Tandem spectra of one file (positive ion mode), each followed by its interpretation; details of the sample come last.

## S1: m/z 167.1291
{(69.070, 25) = C5H9+;(81.070, 15) = C6H9+;(83.086, 17) = C6H11+;(93.070, 14);(95.049, 51);(102.956, 17);(107.086, 22);(115.964, 21);(121.101, 25);(125.082, 100) = C5H9N4+;(125.108, 47) = C7H13N2+;(125.972, 32);(149.133, 15);(150.103, 30) = C8H12N3+;(167.129, 36) = C8H15N4+ precursor}
-> Composition C8H15N4+; not identified further. (p = 0.95). Retention 14.3 min.

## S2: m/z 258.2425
{(58.065, 73) = C3H8N+;(62.060, 4);(71.086, 4);(76.076, 100) = C3H10NO+;(92.080, 5);(112.154, 4);(158.881, 3);(240.232, 15) = C15H30NO+;(241.216, 4) = C15H29O2+;(258.244, 19) = C15H32NO2+ precursor}
-> C15H32NO2+; most likely C15H31NO2 as [M+H]+. No structure assigned. Class: Fatty Acyls. (p = 0.98). Retention 14.5 min.
Structure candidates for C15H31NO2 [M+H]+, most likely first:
- Lauric isopropanolamide, CCCCCCCCCCCC(=O)NCC(C)O: 30%
- N-(3-hydroxypropyl)dodecanamide, CCCCCCCCCCCC(=O)NCCCO: 3%
- none of these: 67%

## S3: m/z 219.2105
{(57.070, 2) = C4H9+;(67.054, 5) = C5H7+;(69.070, 4) = C5H9+;(71.086, 1) = C5H11+;(76.973, 1);(79.054, 2) = C6H7+;(81.070, 11) = C6H9+;(83.086, 3) = C6H11+;(85.101, 1) = C6H13+;(92.079, 1);(93.070, 8) = C7H9+;(95.085, 12) = C7H11+;(97.101, 3) = C7H13+;(107.085, 13) = C8H11+;(109.101, 7) = C8H13+;(111.117, 2) = C8H15+;(115.949, 1);(121.101, 24) = C9H13+;(121.901, 1);(123.117, 9) = C9H15+;(135.117, 29) = C10H15+;(137.133, 7) = C10H17+;(149.132, 24) = C11H17+;(151.148, 2) = C11H19+;(163.148, 14) = C12H19+;(177.163, 6) = C13H21+;(199.021, 1);(219.211, 100) = C16H27+ precursor}
-> Composition C16H27+; not identified further. (p = 1.00). Retention 14.5 min.

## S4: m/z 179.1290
{(56.013, 98);(79.054, 17) = C6H7+;(81.070, 27) = C6H9+;(95.060, 32) = C5H7N2+;(97.040, 62);(136.087, 22) = C7H10N3+;(137.082, 100) = C6H9N4+;(138.066, 17);(138.102, 18) = C7H12N3+;(161.132, 29);(162.102, 22) = C9H12N3+;(164.041, 13);(179.130, 78) = C9H15N4+ precursor}
-> Composition C9H15N4+; not identified further. (p = 0.99). Retention 14.6 min.

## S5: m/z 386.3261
{(60.045, 3);(69.070, 4) = C5H9+;(70.065, 4) = C4H8N+;(88.076, 43) = C4H10NO+;(92.080, 5);(95.085, 6) = C7H11+;(99.929, 3);(106.086, 100) = C4H12NO2+;(184.074, 4);(216.963, 4);(230.113, 3);(266.249, 6);(284.258, 9) = C17H34NO2+;(325.273, 7) = C20H37O3+;(326.163, 4);(326.269, 36) = C19H36NO3+;(348.251, 77);(350.236, 57);(368.312, 33);(368.388, 7)}
-> Composition C22H44NO4+; not identified further. Class: Fatty Acyls. (p = 0.97). Retention 14.7 min.

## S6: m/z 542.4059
{(92.080, 14);(109.101, 15) = C8H13+;(125.096, 14) = C8H13O+;(127.111, 36) = C8H15O+;(133.101, 16) = C10H13+;(153.091, 19) = C9H13O2+;(155.106, 39) = C9H15O2+;(165.127, 37) = C11H17O+;(175.148, 11) = C13H19+;(183.138, 42) = C11H19O2+;(193.160, 32) = C13H21O+;(209.153, 16) = C13H21O2+;(211.169, 30) = C13H23O2+;(221.153, 32) = C14H21O2+;(237.149, 20) = C14H21O3+;(249.184, 18) = C16H25O2+;(277.179, 11) = C17H25O3+;(305.210, 20);(319.227, 27);(323.221, 21) = C19H31O4+;(337.236, 12) = C20H33O4+;(389.270, 15);(407.279, 56);(435.326, 11);(453.335, 24) = C30H45O3+;(471.346, 68) = C30H47O4+;(489.357, 100) = C30H49O5+;(507.366, 39) = C30H51O6+}
-> C30H56NO7+; most likely C30H52O7 as [M+NH4]+. No structure assigned. (p = 0.94). Retention 14.7 min.

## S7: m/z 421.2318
{(126.053, 2);(146.982, 19) = C2H5NaO4P+;(184.073, 2);(203.044, 5) = C6H13NaO4P+;(221.055, 8) = C6H15NaO5P+;(263.236, 1);(316.239, 1);(318.276, 3);(321.143, 30) = C12H27NaO6P+;(322.273, 1);(358.250, 7);(363.334, 3);(421.232, 100) = C18H39NaO7P+ precursor}
-> Tentative: Tri(butoxyethyl)phosphate (C18H39O7P, [M+Na]+), CCCCOCCOP(=O)(OCCOCCCC)OCCOCCCC, or a close isomer. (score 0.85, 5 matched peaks). Retention 14.7 min.

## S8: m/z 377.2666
{(61.040, 5);(92.079, 3);(95.086, 4);(184.073, 5);(238.253, 12);(274.229, 100) = C19H30O+•;(316.239, 7);(317.240, 74);(377.269, 6) = C21H38NaO4+ precursor}
-> Composition C21H38NaO4+; not identified further. This ion alone may not settle the call. (p = 0.98). Retention 15.0 min.

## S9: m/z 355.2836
{(55.055, 9) = C4H7+;(57.070, 21) = C4H9+;(67.054, 18) = C5H7+;(69.070, 24) = C5H9+;(71.086, 19) = C5H11+;(81.070, 40) = C6H9+;(83.086, 36) = C6H11+;(85.101, 14) = C6H13+;(92.081, 10);(95.086, 34) = C7H11+;(97.101, 28) = C7H13+;(109.101, 32) = C8H13+;(111.117, 15) = C8H15+;(121.101, 9) = C9H13+;(123.117, 21) = C9H15+;(133.101, 11) = C10H13+;(135.117, 9) = C10H15+;(141.127, 12) = C9H17O+;(155.143, 33) = C10H19O+;(161.133, 9) = C12H17+;(165.127, 9) = C11H17O+;(184.073, 26);(245.226, 22) = C18H29+;(263.238, 18) = C18H31O+;(281.247, 11) = C18H33O2+;(299.257, 13) = C18H35O3+;(309.298, 13);(355.283, 100) = C21H39O4+ precursor}
-> Ion C21H39O4+; neutral C21H38O4, RDBE 3; structure open. Retention 15.0 min.

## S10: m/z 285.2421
{(57.034, 12) = C3H5O+;(57.070, 33) = C4H9+;(62.901, 3);(67.054, 4) = C5H7+;(69.070, 7) = C5H9+;(71.086, 28) = C5H11+;(75.947, 4);(81.070, 9) = C6H9+;(83.086, 4) = C6H11+;(85.101, 20) = C6H13+;(95.038, 4);(95.086, 20) = C7H11+;(97.101, 7) = C7H13+;(109.101, 9) = C8H13+;(111.117, 6) = C8H15+;(123.117, 7) = C9H15+;(159.988, 4);(211.206, 9) = C14H27O+;(218.050, 4);(229.217, 6) = C14H29O2+;(233.901, 6);(261.895, 10);(285.242, 100) = C17H33O3+ precursor}
-> Lipid MG 14:0 (C17H34O4, [M+H-H2O]+), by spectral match. The spectrum gives chain length, not branching or attachment site. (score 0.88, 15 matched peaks). Retention 15.0 min.

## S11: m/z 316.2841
{(57.059, 4);(60.045, 40) = C2H6NO+;(62.060, 100) = C2H8NO+;(72.044, 8) = C3H6NO+;(266.143, 5);(280.263, 15) = C18H34NO+;(298.274, 29) = C18H36NO2+;(316.284, 69) = C18H38NO3+ precursor}
-> C18H38NO3+; most likely C18H37NO3 as [M+H]+. No structure assigned. (p = 0.92). Retention 15.1 min.
Structure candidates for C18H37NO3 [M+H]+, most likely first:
- CCCCCCCCCCCCCC(O)CC(=O)NCCO (in silico): 17%
- none of these: 83%

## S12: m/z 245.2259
{(57.070, 5) = C4H9+;(67.054, 5) = C5H7+;(71.086, 2) = C5H11+;(81.070, 4) = C6H9+;(91.054, 3) = C7H7+;(93.070, 4) = C7H9+;(95.085, 9) = C7H11+;(105.070, 6) = C8H9+;(107.086, 5) = C8H11+;(109.101, 5) = C8H13+;(119.086, 11) = C9H11+;(121.101, 7) = C9H13+;(123.116, 4) = C9H15+;(133.101, 17) = C10H13+;(135.117, 7) = C10H15+;(137.132, 3) = C10H17+;(141.169, 2);(147.117, 15) = C11H15+;(149.132, 8) = C11H17+;(161.133, 16) = C12H17+;(163.148, 6) = C12H19+;(164.060, 2);(175.148, 11) = C13H19+;(180.090, 2);(189.163, 9) = C14H21+;(203.179, 4) = C15H23+;(245.226, 100) = C18H29+ precursor}
-> Composition C18H29+; not identified further. (p = 1.00). Retention 15.2 min.

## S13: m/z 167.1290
{(69.070, 12) = C5H9+;(83.086, 19) = C6H11+;(84.946, 10);(92.080, 8);(102.956, 29);(109.076, 22) = C6H9N2+;(111.092, 12) = C6H11N2+;(112.087, 10) = C5H10N3+;(115.964, 29);(116.972, 19);(124.087, 13) = C6H10N3+;(125.082, 100) = C5H9N4+;(125.107, 30) = C7H13N2+;(125.972, 27);(149.133, 14);(150.103, 47) = C8H12N3+;(167.130, 85) = C8H15N4+ precursor}
-> Composition C8H15N4+; not identified further. (p = 0.98). Retention 15.2 min.

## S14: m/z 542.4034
{(57.967, 8);(109.101, 10) = C8H13+;(125.096, 10) = C8H13O+;(127.112, 22) = C8H15O+;(127.934, 6);(128.004, 7);(147.116, 8) = C11H15+;(155.107, 23) = C9H15O2+;(165.128, 23) = C11H17O+;(175.148, 10) = C13H19+;(183.138, 28) = C11H19O2+;(193.159, 31) = C13H21O+;(195.139, 10) = C12H19O2+;(211.169, 63) = C13H23O2+;(217.160, 13) = C15H21O+;(221.153, 24) = C14H21O2+;(235.168, 9);(239.164, 7) = C14H23O3+;(281.211, 15) = C17H29O3+;(301.216, 17);(319.226, 28);(337.237, 44) = C20H33O4+;(382.422, 6);(453.335, 22) = C30H45O3+;(471.348, 57) = C30H47O4+;(489.356, 85) = C30H49O5+;(507.369, 100) = C30H51O6+;(542.406, 21) = C30H56NO7+ precursor}
-> C30H56NO7+; most likely C30H52O7 as [M+NH4]+. No structure assigned. (p = 0.99). Retention 15.3 min.

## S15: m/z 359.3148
{(55.055, 8) = C4H7+;(56.979, 7);(57.034, 16) = C3H5O+;(57.070, 59) = C4H9+;(67.054, 19) = C5H7+;(69.070, 16) = C5H9+;(75.044, 17) = C3H7O2+;(81.070, 20) = C6H9+;(83.086, 30) = C6H11+;(85.101, 24) = C6H13+;(92.082, 9);(93.054, 12) = C3H9O3+;(95.086, 48) = C7H11+;(97.101, 33) = C7H13+;(101.097, 8) = C6H13O+;(109.101, 37) = C8H13+;(111.117, 18) = C8H15+;(113.096, 43) = C7H13O+;(123.117, 21) = C9H15+;(127.111, 63) = C8H15O+;(137.133, 21) = C10H17+;(151.148, 14) = C11H19+;(165.164, 9) = C12H21+;(249.257, 22);(267.268, 100) = C18H35O+;(328.190, 9);(338.138, 10);(359.312, 14) = C21H43O4+ precursor}
-> C21H43O4+; most likely C21H42O4 as [M+H]+. No structure assigned. (p = 0.92). Retention 15.3 min.
Structure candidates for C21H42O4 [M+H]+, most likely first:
- 1-[(2R)-2,3-dihydroxypropoxy]octadecan-6-one, CCCCCCCCCCCCC(=O)CCCCCOCC(O)CO: 16%
- 1-O-(1-hydroxyoleyl)-glycerol, CCCCCCCCC=CCCCCCCCC(O)OCC(O)CO: 6%
- none of these: 78%

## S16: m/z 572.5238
{(57.070, 7) = C4H9+;(60.045, 84) = C2H6NO+;(71.086, 11) = C5H11+;(72.044, 7) = C3H6NO+;(81.070, 6) = C6H9+;(83.086, 7) = C6H11+;(84.879, 6);(86.096, 12) = C5H12N+;(95.086, 10) = C7H11+;(109.101, 7) = C8H13+;(111.117, 6) = C8H15+;(112.077, 6);(120.966, 6);(132.102, 17) = C6H14NO2+;(164.009, 8);(184.074, 39);(251.237, 19) = C17H31O+;(280.263, 43) = C18H34NO+;(281.248, 15) = C18H33O2+;(298.274, 100) = C18H36NO2+;(316.284, 79) = C18H38NO3+;(334.294, 9);(415.905, 6);(509.378, 6);(536.506, 13);(554.514, 75) = C34H68NO4+;(568.621, 7);(572.527, 88) = C34H70NO5+ precursor}
-> Formula only (level 4): C34H69NO5, [M+H]+. Retention 15.4 min.

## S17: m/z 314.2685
{(57.070, 20) = C4H9+;(69.070, 5) = C5H9+;(71.086, 13) = C5H11+;(76.039, 100) = C2H6NO2+;(81.070, 6) = C6H9+;(83.085, 7) = C6H11+;(85.101, 10) = C6H13+;(95.086, 18) = C7H11+;(109.101, 8) = C8H13+;(123.117, 5) = C9H15+;(239.237, 13);(291.954, 6)}
-> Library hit: N-palmitoylglycine; C18H35NO3; [M+H]+; CCCCCCCCCCCCCCCC(=O)NCC(=O)O. Branching and double-bond position are not determined by this spectrum. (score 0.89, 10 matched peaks). Retention 15.4 min.

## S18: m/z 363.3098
{(57.070, 23) = C4H9+;(69.070, 3) = C5H9+;(71.086, 23) = C5H11+;(73.065, 3) = C4H9O+;(85.101, 17) = C6H13+;(89.060, 100);(107.070, 6) = C4H11O3+;(133.086, 34);(151.096, 4) = C6H15O4+;(177.112, 6);(195.123, 21) = C8H19O5+;(322.270, 4);(363.308, 5) = C20H43O5+ precursor}
-> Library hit: 3,6,9,12-Tetraoxatetracosan-1-ol; C20H42O5; [M+H]+; CCCCCCCCCCCCOCCOCCOCCOCCO. Chain, branch and double-bond positions are not determined. Retention 15.6 min.

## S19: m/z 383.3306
{(71.086, 6) = C5H11+;(81.070, 7) = C6H9+;(83.086, 7) = C6H11+;(95.085, 10) = C7H11+;(109.101, 6) = C8H13+;(123.117, 5) = C9H15+;(133.101, 5) = C10H13+;(145.101, 5) = C11H13+;(157.102, 6) = C12H13+;(159.117, 15) = C12H15+;(173.132, 8) = C13H17+;(175.111, 8) = C12H15O+;(184.073, 7);(185.133, 8) = C14H17+;(193.195, 7) = C14H25+;(197.132, 7) = C15H17+;(199.147, 7) = C15H19+;(211.148, 9) = C16H19+;(213.164, 8) = C16H21+;(225.163, 8) = C17H21+;(229.159, 11) = C16H21O+;(239.179, 10) = C18H23+;(253.195, 7) = C19H25+;(257.189, 5) = C18H25O+;(271.207, 5) = C19H27O+;(271.242, 5) = C20H31+;(365.320, 41) = C27H41+;(383.330, 100) = C27H43O+ precursor}
-> Composition C27H43O+; not identified further. Class: Steroids and steroid derivatives. (p = 1.00). Retention 15.7 min.
Structure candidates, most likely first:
- CC(C)CCCC(C)C1CCC2C3=CC=C4CC(O)CCC4(C)C3=CCC21C as [M+H]+: 7%
- cholestan-6-oxo-3,5-diol (LMST01010126), CC(C)CCCC(C)C1CCC2C3CC(=O)C4(O)CC(O)CCC4(C)C3CCC12C as [M+H-2H2O]+: 5%
- 7alpha,12alpha-dihydroxy-5beta-cholestan-3-one, CC(C)CCCC(C)C1CCC2C3C(O)CC4CC(=O)CCC4(C)C3CC(O)C12C as [M+H-2H2O]+: 3%
- none of these: 85%

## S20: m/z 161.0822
{(54.031, 5);(119.957, 12);(120.056, 41) = C6H6N3+;(121.063, 26) = C6H7N3+•;(134.071, 16) = C7H8N3+;(137.967, 7);(161.082, 100) = C8H9N4+ precursor}
-> Composition C8H9N4+; not identified further. (p = 1.00). Retention 15.9 min.

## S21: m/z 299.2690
{(57.070, 9) = C4H9+;(61.040, 100);(71.085, 6) = C5H11+;(81.070, 3);(83.085, 3);(85.101, 5) = C6H13+;(95.086, 7) = C7H11+;(97.101, 3);(109.101, 4) = C8H13+;(239.237, 5) = C16H31O+;(256.263, 61) = C16H34NO+;(299.269, 14) = C17H35N2O2+ precursor}
-> C17H35N2O2+; most likely C17H34N2O2 as [M+H]+. No structure assigned. (p = 0.91). Retention 16.0 min.
Structure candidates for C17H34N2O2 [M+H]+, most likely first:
- N-carbamoylhexadecanamide, CCCCCCCCCCCCCCCC(=O)NC(N)=O: 27%
- none of these: 73%

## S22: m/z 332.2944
{(57.070, 4) = C4H9+;(71.086, 3);(91.054, 5) = C7H7+;(105.070, 58) = C8H9+;(109.004, 3);(122.096, 89) = C8H12N+;(240.268, 7) = C16H34N+;(332.294, 100) = C22H38NO+ precursor}
-> C22H38NO+; most likely C22H37NO as [M+H]+. No structure assigned. Class: Fatty Acyls. (p = 0.98). Retention 16.2 min.
Structure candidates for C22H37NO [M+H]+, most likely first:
- phenylethylamide 331, CCCCCCCCCCCCCC(=O)NCCc1ccccc1: 30%
- none of these: 70%

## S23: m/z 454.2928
{(57.070, 4) = C4H9+;(62.060, 14) = C2H8NO+;(85.101, 4);(99.955, 4);(155.011, 6) = C3H8O5P+;(282.278, 9) = C18H36NO+;(313.273, 100) = C19H37O3+;(393.242, 5)}
-> Fragments are those of a lysophosphatidylethanolamine. Mass fits LPE 16:0, C21H44NO7P, as [M+H]+. Retention 17.2 min.

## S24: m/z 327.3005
{(57.070, 7) = C4H9+;(61.040, 100);(71.086, 6) = C5H11+;(81.070, 4);(83.086, 4);(85.101, 5) = C6H13+;(92.079, 4);(95.085, 5) = C7H11+;(109.101, 6) = C8H13+;(284.295, 69) = C18H38NO+;(327.302, 17) = C19H39N2O2+ precursor}
-> C19H39N2O2+; most likely C19H38N2O2 as [M+H]+. No structure assigned. (p = 0.95). Retention 17.2 min.
Structure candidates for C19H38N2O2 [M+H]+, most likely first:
- N-carbamoyloctadecanamide, CCCCCCCCCCCCCCCCCC(=O)NC(N)=O: 21%
- none of these: 79%

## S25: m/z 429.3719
{(57.070, 11) = C4H9+;(71.086, 10) = C5H11+;(81.070, 4);(83.085, 3);(85.101, 7) = C6H13+;(95.085, 5) = C7H11+;(109.101, 3);(149.096, 6) = C10H13O+;(163.112, 20) = C11H15O+;(165.091, 100) = C10H13O2+;(175.112, 6) = C12H15O+;(177.091, 8) = C11H13O2+;(191.107, 10) = C12H15O2+;(201.127, 4);(205.122, 13) = C13H17O2+;(219.138, 9) = C14H19O2+;(233.153, 6) = C15H21O2+;(275.201, 3);(303.232, 3);(401.341, 4);(429.372, 59) = C29H49O2+ precursor}
-> Composition C29H49O2+; not identified further. (p = 0.99). Retention 17.4 min.

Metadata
Organism: Homo sapiens
Preparation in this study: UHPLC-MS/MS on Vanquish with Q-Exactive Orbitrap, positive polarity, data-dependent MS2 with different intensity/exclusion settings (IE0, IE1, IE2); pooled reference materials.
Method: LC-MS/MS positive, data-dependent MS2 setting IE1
Material: vaginal fluid
Study: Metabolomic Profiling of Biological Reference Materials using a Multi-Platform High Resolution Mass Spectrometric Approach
